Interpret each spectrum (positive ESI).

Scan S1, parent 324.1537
207.1130 12 C11H15N2O2+
177.1024 9 C10H13N2O+
166.0611 100 C7H8N3O2+
154.0497 13 C7H8NO3+
136.0753 8 C8H10NO+
130.0862 25
129.1021 13 C6H13N2O+
126.0913 8 C7H12NO+
120.0808 29 C8H10N+
120.0555 9 C6H6N3+
116.0706 19 C5H10NO2+
110.0714 11 C5H8N3+
102.0549 9 C4H8NO2+
86.0965 43 C5H12N+
84.0809 68 C5H10N+
72.0811 24 C4H10N+
70.0654 35 C4H8N+
60.0561 22
Result: Ion C15H22N3O5+, likely [M+H]+ of C15H21N3O5; structure open. Observed at 1.1 min.
Possible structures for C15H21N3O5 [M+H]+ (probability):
- Gly-Phe-Thr, CC(O)C(NC(=O)C(Cc1ccccc1)NC(=O)CN)C(=O)O: 10%
- other: 90%

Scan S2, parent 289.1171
289.1185 69 C15H17N2O4+ (precursor)
271.1072 72 C15H15N2O3+ loss of H2O
229.1913 20
211.0861 77 C13H11N2O+ loss of C2H6O3
189.1224 19
188.0701 27 C11H10NO2+
171.1127 26
150.0911 18 C9H12NO+
143.1178 33
136.0750 20 C8H10NO+
130.0862 51
129.1016 22
120.0807 29 C8H10N+
116.0704 31 C5H10NO2+
86.0965 47 C5H12N+
84.0808 100 C5H10N+
72.0810 95 C4H10N+
70.0654 58 C4H8N+
Result: Ion formula C15H17N2O4+; adduct and structure open. Observed at 1.3 min.

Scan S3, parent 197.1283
197.1281 26 C10H17N2O2+ (precursor)
137.0596 8 C8H9O2+ loss of C2H8N2
135.0997 12
134.0962 100 C9H12N+ loss of CH5NO2
130.0861 16
84.0808 32 C5H10N+
Result: Ion formula C10H17N2O2+; adduct and structure open. Observed at 1.4 min.

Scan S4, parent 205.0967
189.0739 17
188.0703 100 C11H10NO2+ loss of NH3
178.0496 62
159.0915 8 C10H11N2+ loss of CH2O2
147.0634 6
146.0599 75 C9H8NO+ loss of C2H5NO
144.0807 13 C10H10N+ loss of CH3NO2
132.0807 4 C9H10N+ loss of C2H3NO2
129.0546 5
118.0649 7 C8H8N+ loss of C3H5NO2
84.0808 7 C5H10N+
Result: Ion formula C11H13N2O2+; adduct and structure open. Likely class: Indoles and derivatives. Observed at 1.1 min.

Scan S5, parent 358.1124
238.0712 14 C11H12NO5+
209.0916 18
199.1803 15
196.0599 19 C9H10NO4+
181.0972 26
179.0337 82 C9H7O4+
178.0494 25 C9H8NO3+
156.0765 14
151.0388 43 C8H7O3+
150.0550 22 C8H8NO2+
132.1018 32 C6H14NO2+
130.0861 15
129.1022 35
116.0705 43 C5H10NO2+
86.0964 100 C5H12N+
84.0808 52 C5H10N+
72.0810 32 C4H10N+
70.0653 68 C4H8N+
Result: Ion formula C15H20NO9+; adduct and structure open. Observed at 1.3 min.

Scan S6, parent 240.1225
240.1227 100 C12H18NO4+ (precursor)
221.1282 2
141.0740 4
140.0704 57 C7H10NO2+
125.0469 3
101.0596 22 C5H9O2+
83.0492 7 C5H7O+
59.0496 2 C3H7O+
55.0547 13 C4H7+
Result: Ion formula C12H18NO4+; adduct and structure open. Observed at 1.2 min.
Possible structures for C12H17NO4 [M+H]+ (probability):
- CCc1c(O)c(=O)ccn1CCCCC(=O)O (in silico): 17%
- other: 83%

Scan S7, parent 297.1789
297.1797 100 C15H25N2O4+ (precursor)
251.1387 7 C13H19N2O3+ loss of C2H6O
208.0602 6
197.1283 19 C10H17N2O2+
136.0756 7 C8H10NO+
130.0862 9
129.1023 6 C6H13N2O+
126.0548 11 C6H8NO2+
120.0806 26 C8H10N+
116.0705 13 C5H10NO2+
101.0596 7 C5H9O2+
100.0755 14 C5H10NO+
97.0758 7 C5H9N2+
86.0964 24 C5H12N+
84.0808 34 C5H10N+
72.0809 11 C4H10N+
70.0654 21 C4H8N+
55.0547 6 C4H7+
Result: Ion formula C15H25N2O4+; adduct and structure open. Observed at 1.4 min.

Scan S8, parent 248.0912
203.0894 16
202.0860 100 C12H12NO2+ loss of CH2O2
165.0545 18 C9H9O3+ loss of C4H5NO
147.0439 11 C9H7O2+
123.0439 20 C7H7O2+
119.0491 9 C8H7O+
84.0808 7
Result: Level 3: related to the [M+H]+ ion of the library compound, O=C(O)C(Cc1ccc(O)cc1)Nc1ccc(O)cc1, with -C2H2 (-26.0157 Da). Formula C13H13NO4, [M+H]+. The link is tentative. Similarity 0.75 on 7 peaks. Observed at 1.4 min.

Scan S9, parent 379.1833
379.1875 43 C17H28N2NaO6+ (precursor)
281.1121 6
269.1519 7 C16H22NaO2+
235.1439 11 C13H19N2O2+
219.1496 17 C13H19N2O+
147.1126 9 C6H15N2O2+
136.0755 26 C8H10NO+
130.0862 15
129.1021 11 C6H13N2O+
120.0806 33 C8H10N+
116.0704 35 C5H10NO2+
112.0868 43
110.0711 11
86.0964 30 C5H12N+
84.0808 50 C5H10N+
84.0443 9 C4H6NO+
72.0810 44 C4H10N+
70.0654 100 C4H8N+
Result: Ion formula C17H28N2NaO6+; adduct and structure open. This ion alone may not settle the call. Observed at 1.5 min.

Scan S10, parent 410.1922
293.1126 12 C14H17N2O5+
247.1069 9 C13H15N2O3+
229.1180 37 C10H17N2O4+
201.1230 49 C9H17N2O3+
182.0808 13 C9H12NO3+
136.0753 14 C8H10NO+
130.0862 12
129.1022 11 C6H13N2O+
120.0804 9 C8H10N+
116.0704 16 C5H10NO2+
102.0549 23 C4H8NO2+
86.0964 22 C5H12N+
84.0808 36 C5H10N+
84.0443 12 C4H6NO+
74.0602 6 C3H8NO+
72.0810 100 C4H10N+
70.0654 27 C4H8N+
56.0499 6 C3H6N+
Result: Ion C19H28N3O7+, likely [M+H]+ of C19H27N3O7; structure open. Observed at 1.4 min.
Possible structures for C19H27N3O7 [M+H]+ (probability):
- Val-Glu-Tyr, CC(C)C(N)C(=O)NC(CCC(=O)O)C(=O)NC(Cc1ccc(O)cc1)C(=O)O: 48%
- Glu-Val-Tyr, CC(C)C(NC(=O)C(N)CCC(=O)O)C(=O)NC(Cc1ccc(O)cc1)C(=O)O: 8%
- other: 44%

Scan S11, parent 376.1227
264.1335 50
196.0602 22 C9H10NO4+
182.0443 18 C8H8NO4+
179.0338 100 C9H7O4+
178.0498 35 C9H8NO3+
151.0388 47 C8H7O3+
150.0550 27 C8H8NO2+
136.0757 14 C8H10NO+
130.0861 14
127.0864 57
116.0704 32 C5H10NO2+
114.0662 26
86.0965 45 C5H12N+
84.0808 54 C5H10N+
84.0444 17 C4H6NO+
72.0809 41 C4H10N+
70.0654 44 C4H8N+
60.0448 21 C2H6NO+
Result: Ion C15H22NO10+, likely [M+H]+ of C15H21NO10; structure open. Observed at 1.2 min.

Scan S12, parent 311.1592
311.1593 100 C15H23N2O5+ (precursor)
294.1311 3
276.1224 2 C15H18NO4+ loss of H2O + NH3
269.1493 5 C13H21N2O4+ loss of C2H2O
248.1277 2 C14H18NO3+ loss of CH5NO2
169.1332 3 C9H17N2O+
154.0861 3 C8H12NO2+
140.0704 23 C7H10NO2+
130.0861 12
128.1068 2 C7H14NO+
126.0913 7 C7H12NO+
118.0863 2 C5H12NO2+
110.0962 3 C7H12N+
86.0964 9 C5H12N+
85.0648 3 C5H9O+
84.0808 26 C5H10N+
70.0654 6 C4H8N+
60.0448 3 C2H6NO+
Result: Ion C15H23N2O5+, likely [M+H]+ of C15H22N2O5; structure open. Observed at 1.0 min.
Possible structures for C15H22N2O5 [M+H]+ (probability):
- COc1cn(CCCCC(NC(C)=O)C(=O)O)c(C)cc1=O (in silico): 7%
- CCc1c(O)c(=O)ccn1CCCCC(NC(C)=O)C(=O)O (in silico): 3%
- other: 90%

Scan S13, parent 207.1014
207.1006 19 C12H15O3+ (precursor)
189.0906 17 C12H13O2+ loss of H2O
178.0491 27
171.0805 6 C12H11O+ loss of 2 H2O
165.0909 8 C10H13O2+ loss of C2H2O
161.0959 13 C11H13O+ loss of CH2O2
149.0597 7 C9H9O2+ loss of C3H6O
148.0838 12
147.0803 100 C10H11O+ loss of C2H4O2
143.0854 34 C11H11+ loss of CH2O2 + H2O
129.0697 26 C10H9+ loss of C2H6O3
120.0888 6
119.0854 55 C9H11+ loss of C3H4O3
117.0699 8 C9H9+ loss of C3H6O3
105.0698 26 C8H9+
91.0542 18 C7H7+
84.9607 10
67.0555 10
Result: Ion formula C12H15O3+; adduct and structure open. Observed at 1.4 min.

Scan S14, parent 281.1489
281.1489 100 C14H21N2O4+ (precursor)
263.1387 2 C14H19N2O3+ loss of H2O
235.1438 2 C13H19N2O2+ loss of CH2O2
195.1124 5 C10H15N2O2+ loss of C4H6O2
148.0955 2
147.0915 22 C9H11N2+
130.0861 2
129.1018 3 C6H13N2O+
120.0805 2 C8H10N+
116.0704 3 C5H10NO2+
101.0595 2 C5H9O2+
96.0442 4 C5H6NO+
87.0441 3 C4H7O2+
86.0964 8 C5H12N+
84.0808 9 C5H10N+
72.0809 3 C4H10N+
70.0654 5 C4H8N+
69.0701 2 C5H9+
Result: Ion formula probably C14H21N2O4+. Observed at 1.4 min.

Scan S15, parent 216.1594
216.1593 100 C11H22NO3+ (precursor)
198.1119 28
170.1535 25 C10H20NO+ loss of CH2O2
160.0969 21 C7H14NO3+ loss of C4H8
158.0601 57
155.0702 18
144.0807 25
142.0497 26
129.1021 24
121.0647 37 C8H9O+ loss of C3H13NO2
114.0548 21 C5H8NO2+
96.0442 14 C5H6NO+
86.0964 43 C5H12N+
84.0809 85 C5H10N+
84.0444 17 C4H6NO+
81.0335 14 C5H5O+
72.0810 40 C4H10N+
70.0654 36 C4H8N+
Result: Ion formula C11H22NO3+; adduct and structure open. Observed at 1.0 min.

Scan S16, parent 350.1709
350.1700 42 C17H24N3O5+ (precursor)
333.1451 14 C17H21N2O5+ loss of NH3
297.1439 57 C14H21N2O5+ loss of C3H3N
267.1332 33 C13H19N2O4+ loss of C4H5NO
251.1387 17 C13H19N2O3+ loss of C4H5NO2
150.0551 23 C8H8NO2+
141.1019 14 C7H13N2O+
126.0550 14 C6H8NO2+
120.0807 13 C8H10N+
116.0706 48 C5H10NO2+
110.0711 17 C5H8N3+
105.0701 17 C8H9+
104.1071 58 C5H14NO+
86.0965 44 C5H12N+
84.0809 69 C5H10N+
84.0447 15 C4H6NO+
72.0810 33 C4H10N+
70.0654 100 C4H8N+
Result: Ion C17H24N3O5+, likely [M+H]+ of C17H23N3O5; structure open. Observed at 0.8 min.

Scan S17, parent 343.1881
343.1876 100 C17H23N6O2+ (precursor)
326.1605 13 C17H20N5O2+ loss of NH3
285.1418 9
284.1384 50 C16H18N3O2+ loss of CH5N3
283.1547 6 C16H19N4O+ loss of CH4N2O
229.1545 5
185.0916 4
170.0601 8 C11H8NO+
163.0749 4 C10H11O2+
155.0815 21 C7H11N2O2+
153.0658 12 C7H9N2O2+
132.0805 6 C9H10N+
130.0650 22 C9H8N+
116.0705 11 C5H10NO2+
86.0965 12 C5H12N+
84.0809 12 C5H10N+
72.0811 7 C4H10N+
70.0654 29 C4H8N+
Result: Ion C17H23N6O2+, likely [M+H]+ of C17H22N6O2; structure open. Observed at 1.0 min.
Possible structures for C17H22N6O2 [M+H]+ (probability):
- NC(N)=NCCCC1NC(=O)C(Cc2c[nH]c3ccccc23)NC1=O: 50%
- other: 50%

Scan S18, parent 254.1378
254.1390 11 C13H20NO4+ (precursor)
237.1302 14
236.1279 85 C13H18NO3+ loss of H2O
207.1130 8
175.1230 29
166.0861 33 C9H12NO2+ loss of C4H8O2
160.0758 11 C10H10NO+ loss of C3H10O3
148.1119 31 C10H14N+
141.0379 7
140.0341 100 C6H6NO3+
137.0597 12 C8H9O2+
134.0963 11 C9H12N+
120.0807 30 C8H10N+
105.0698 47 C8H9+
84.0808 22 C5H10N+
70.0654 8 C4H8N+
69.0702 8 C5H9+
60.0448 21 C2H6NO+
Result: Ion C13H20NO4+, likely [M+H]+ of C13H19NO4; structure open. Observed at 0.9 min.

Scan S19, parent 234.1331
234.1325 38 C10H20NO5+ (precursor)
229.9745 18
216.1584 44
216.1227 24 C10H18NO4+ loss of H2O
198.1115 30 C10H16NO3+ loss of 2 H2O
179.1064 23
153.0909 21 C9H13O2+ loss of CH7NO3
147.0441 21
143.0704 20 C7H11O3+ loss of C3H9NO2
132.1018 27 C6H14NO2+
90.0549 90 C3H8NO2+
86.0964 61 C5H12N+
84.9596 18
84.0808 100 C5H10N+
74.0603 66 C3H8NO+
73.0843 22
72.0810 75 C4H10N+
70.0654 28 C4H8N+
Result: Ion C10H20NO5+, likely [M+H]+ of C10H19NO5; structure open. Observed at 1.3 min.
Possible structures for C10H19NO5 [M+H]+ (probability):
- CC(O)C(C)(C)C(O)C(=O)NCCC(=O)O: 36%
- other: 64%

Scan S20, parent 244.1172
244.1181 22 C11H18NO5+ (precursor)
226.1073 41 C11H16NO4+ loss of H2O
198.1116 13 C10H16NO3+ loss of CH2O2
181.1051 14
180.1017 100 C10H14NO2+ loss of CH2O2 + H2O
131.1176 8
129.1020 15
123.0914 9
121.0646 40 C8H9O+
120.0809 7 C8H10N+
116.0703 9 C5H10NO2+
113.9636 7
86.0964 44 C5H12N+
84.0808 47 C5H10N+
84.0446 10 C4H6NO+
72.0810 21 C4H10N+
70.0653 30 C4H8N+
69.0701 7 C5H9+
Result: Ion C11H18NO5+, likely [M+H]+ of C11H17NO5; structure open. Observed at 1.3 min.
Possible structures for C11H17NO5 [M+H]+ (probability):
- CC(C)C(NC(=O)CC=CCC(=O)O)C(=O)O (in silico): 16%
- other: 84%

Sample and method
Sample origin: Mus musculus
Instrument: Q Exactive
Preparation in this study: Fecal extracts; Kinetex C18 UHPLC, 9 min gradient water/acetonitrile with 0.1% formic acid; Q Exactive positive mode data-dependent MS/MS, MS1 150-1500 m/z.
Strain: C57BL/6N
Method: C18 UHPLC, Q Exactive, positive mode
Material: feces
Dataset: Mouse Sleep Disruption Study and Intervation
